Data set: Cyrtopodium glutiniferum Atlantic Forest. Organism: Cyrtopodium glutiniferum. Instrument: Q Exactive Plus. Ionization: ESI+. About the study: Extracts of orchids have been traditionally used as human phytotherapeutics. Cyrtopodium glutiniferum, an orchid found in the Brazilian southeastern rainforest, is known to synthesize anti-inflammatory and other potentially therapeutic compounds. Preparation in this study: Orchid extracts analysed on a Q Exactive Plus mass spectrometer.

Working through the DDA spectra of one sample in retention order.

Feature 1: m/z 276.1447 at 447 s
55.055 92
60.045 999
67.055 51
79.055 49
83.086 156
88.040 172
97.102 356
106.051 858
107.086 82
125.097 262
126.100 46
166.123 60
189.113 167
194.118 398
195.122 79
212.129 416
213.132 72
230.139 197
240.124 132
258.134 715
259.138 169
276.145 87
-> Ion C12H22NO6+, likely [M+H]+ of C12H21NO6; structure open. (p = 1.00).
Peaks:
276.145 C12H22NO6+ precursor
258.134 C12H20NO5+
240.124 C12H18NO4+
230.139 C11H20NO4+
212.129 C11H18NO3+
194.118 C11H16NO2+
189.113 C9H17O4+
166.123 C10H16NO+
125.097 C8H13O+
107.086 C8H11+
106.051 C3H8NO3+
97.102 C7H13+
88.040 C3H6NO2+
83.086 C6H11+
79.055 C6H7+
67.055 C5H7+
60.045 C2H6NO+
55.055 C4H7+
Possible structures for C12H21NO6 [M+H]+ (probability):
O=C(O)CCCCCCCC(=O)NC(CO)C(=O)O (in silico) 0.14
none of these 0.86

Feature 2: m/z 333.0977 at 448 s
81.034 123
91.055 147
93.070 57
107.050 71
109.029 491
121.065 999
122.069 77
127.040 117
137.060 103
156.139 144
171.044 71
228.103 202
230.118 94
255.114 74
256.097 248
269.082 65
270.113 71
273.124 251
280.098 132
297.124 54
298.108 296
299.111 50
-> The ion is C17H17O7+. This ion alone may not settle the call. (p = 0.93).
Peaks:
269.082 C16H13O4+
171.044 C11H7O2+
137.060 C8H9O2+
127.040 C6H7O3+
121.065 C8H9O+
109.029 C6H5O2+
107.050 C7H7O+
93.070 C7H9+
91.055 C7H7+
81.034 C5H5O+

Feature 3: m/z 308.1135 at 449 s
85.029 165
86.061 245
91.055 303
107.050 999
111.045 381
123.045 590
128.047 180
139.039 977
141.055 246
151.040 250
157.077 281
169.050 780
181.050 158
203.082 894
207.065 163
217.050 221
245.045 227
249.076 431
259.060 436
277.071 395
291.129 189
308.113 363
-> The ion is C15H18NO6+. (p = 1.00).
Peaks:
308.113 C15H18NO6+ precursor
245.045 C13H9O5+
217.050 C12H9O4+
207.065 C11H11O4+
181.050 C9H9O4+
169.050 C8H9O4+
151.040 C8H7O3+
141.055 C7H9O3+
139.039 C7H7O3+
123.045 C7H7O2+
111.045 C6H7O2+
107.050 C7H7O+
91.055 C7H7+
85.029 C4H5O2+

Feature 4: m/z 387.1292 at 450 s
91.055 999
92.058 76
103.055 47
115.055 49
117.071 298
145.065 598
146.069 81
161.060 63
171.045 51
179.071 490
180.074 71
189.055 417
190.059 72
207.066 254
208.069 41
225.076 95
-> Ion C17H23O10+, likely [M+H]+ of C17H22O10; structure open. (p = 0.99).
Peaks:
225.076 C11H13O5+
207.066 C11H11O4+
189.055 C11H9O3+
179.071 C10H11O3+
171.045 C11H7O2+
161.060 C10H9O2+
145.065 C10H9O+
117.071 C9H9+
115.055 C9H7+
103.055 C8H7+
91.055 C7H7+

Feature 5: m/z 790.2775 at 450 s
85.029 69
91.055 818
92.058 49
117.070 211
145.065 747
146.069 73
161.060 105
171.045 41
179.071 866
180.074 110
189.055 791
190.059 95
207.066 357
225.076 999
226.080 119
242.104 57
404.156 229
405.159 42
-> Ion C34H48NO20+, likely [2M+NH4]+ of C17H22O10; structure open. This ion alone may not settle the call. (p = 0.91).
Peaks:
242.104 C11H16NO5+
225.076 C11H13O5+
207.066 C11H11O4+
189.055 C11H9O3+
179.071 C10H11O3+
171.045 C11H7O2+
161.060 C10H9O2+
145.065 C10H9O+
117.070 C9H9+
91.055 C7H7+
85.029 C4H5O2+

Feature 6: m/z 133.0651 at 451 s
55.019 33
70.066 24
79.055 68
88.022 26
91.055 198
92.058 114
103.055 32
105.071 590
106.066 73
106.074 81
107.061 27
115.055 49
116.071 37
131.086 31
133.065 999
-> The ion is C9H9O+. (p = 1.00).
Peaks:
133.065 C9H9O+ precursor
115.055 C9H7+
105.071 C8H9+
103.055 C8H7+
91.055 C7H7+
79.055 C6H7+
55.019 C3H3O+

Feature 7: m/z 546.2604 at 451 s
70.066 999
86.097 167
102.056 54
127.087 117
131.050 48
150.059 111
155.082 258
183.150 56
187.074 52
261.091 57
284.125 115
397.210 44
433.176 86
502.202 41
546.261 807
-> Ion C23H40N5O8S+, likely [M+H]+ of C23H39N5O8S; structure open. (p = 0.99).
Peaks:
546.261 C23H40N5O8S+ precursor
433.176 C17H29N4O7S+
397.210 C18H29N4O6+
284.125 C12H18N3O5+
183.150 C10H19N2O+
155.082 C7H11N2O2+
150.059 C5H12NO2S+
131.050 C9H7O+
127.087 C6H11N2O+
102.056 C4H8NO2+
86.097 C5H12N+
70.066 C4H8N+

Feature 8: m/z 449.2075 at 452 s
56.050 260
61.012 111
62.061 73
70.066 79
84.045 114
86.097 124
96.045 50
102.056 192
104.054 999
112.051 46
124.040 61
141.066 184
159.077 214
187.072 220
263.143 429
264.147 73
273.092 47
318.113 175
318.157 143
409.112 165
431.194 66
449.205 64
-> Ion C18H33N4O7S+, likely [M+H]+ of C18H32N4O7S; structure open. (p = 0.98).
Peaks:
449.205 C18H33N4O7S+ precursor
318.157 C14H24NO7+
318.113 C12H20N3O5S+
273.092 C11H17N2O4S+
263.143 C11H23N2O3S+
187.072 C7H11N2O4+
159.077 C6H11N2O3+
141.066 C6H9N2O2+
124.040 C6H6NO2+
112.051 C4H6N3O+
104.054 C4H10NS+
102.056 C4H8NO2+
96.045 C5H6NO+
86.097 C5H12N+
84.045 C4H6NO+
70.066 C4H8N+
62.061 C2H8NO+
61.012 C2H5S+
56.050 C3H6N+

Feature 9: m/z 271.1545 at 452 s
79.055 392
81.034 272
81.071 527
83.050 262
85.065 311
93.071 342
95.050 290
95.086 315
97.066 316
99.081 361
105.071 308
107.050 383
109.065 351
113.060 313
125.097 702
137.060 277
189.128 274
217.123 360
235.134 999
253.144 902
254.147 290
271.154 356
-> Ion C14H23O5+, likely [M+H]+ of C14H22O5; structure open. (p = 0.88).
Peaks:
271.154 C14H23O5+ precursor
253.144 C14H21O4+
235.134 C14H19O3+
217.123 C14H17O2+
189.128 C13H17O+
137.060 C8H9O2+
125.097 C8H13O+
113.060 C6H9O2+
109.065 C7H9O+
107.050 C7H7O+
105.071 C8H9+
99.081 C6H11O+
97.066 C6H9O+
95.086 C7H11+
95.050 C6H7O+
93.071 C7H9+
85.065 C5H9O+
83.050 C5H7O+
81.071 C6H9+
81.034 C5H5O+
79.055 C6H7+

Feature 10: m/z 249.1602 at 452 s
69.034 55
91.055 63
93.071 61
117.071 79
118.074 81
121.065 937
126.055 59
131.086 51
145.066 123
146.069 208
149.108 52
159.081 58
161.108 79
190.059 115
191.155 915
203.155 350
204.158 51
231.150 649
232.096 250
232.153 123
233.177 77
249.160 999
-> The ion is C14H21N2O2+. (p = 0.94).
Peaks:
249.160 C14H21N2O2+ precursor
231.150 C14H19N2O+
203.155 C13H19N2+
191.155 C12H19N2+
161.108 C10H13N2+
159.081 C11H11O+
149.108 C9H13N2+
145.066 C10H9O+
131.086 C10H11+
126.055 C6H8NO2+
121.065 C8H9O+
117.071 C9H9+
93.071 C7H9+
91.055 C7H7+
69.034 C4H5O+

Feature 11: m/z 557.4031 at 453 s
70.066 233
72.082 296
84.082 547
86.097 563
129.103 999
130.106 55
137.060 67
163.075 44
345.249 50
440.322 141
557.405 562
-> Ion C27H53N6O6+, likely [M+H]+ of C27H52N6O6; structure open. (p = 0.99).
Peaks:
557.405 C27H53N6O6+ precursor
137.060 C8H9O2+
129.103 C6H13N2O+
86.097 C5H12N+
84.082 C5H10N+
72.082 C4H10N+
70.066 C4H8N+

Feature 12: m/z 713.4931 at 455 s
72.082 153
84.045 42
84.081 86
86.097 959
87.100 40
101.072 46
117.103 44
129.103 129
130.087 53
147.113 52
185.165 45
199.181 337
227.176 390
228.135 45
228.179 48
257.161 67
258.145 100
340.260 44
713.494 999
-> The ion is C34H65N8O8+. Class: Carboxylic acids and derivatives. (p = 0.99).
Peaks:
713.494 C34H65N8O8+ precursor
258.145 C9H18N6O3+•
228.135 C10H18N3O3+
227.176 C12H23N2O2+
199.181 C11H23N2O+
185.165 C10H21N2O+
147.113 C6H15N2O2+
130.087 C6H12NO2+
129.103 C6H13N2O+
117.103 C5H13N2O+
101.072 C4H9N2O+
86.097 C5H12N+
84.081 C5H10N+
84.045 C4H6NO+
72.082 C4H10N+
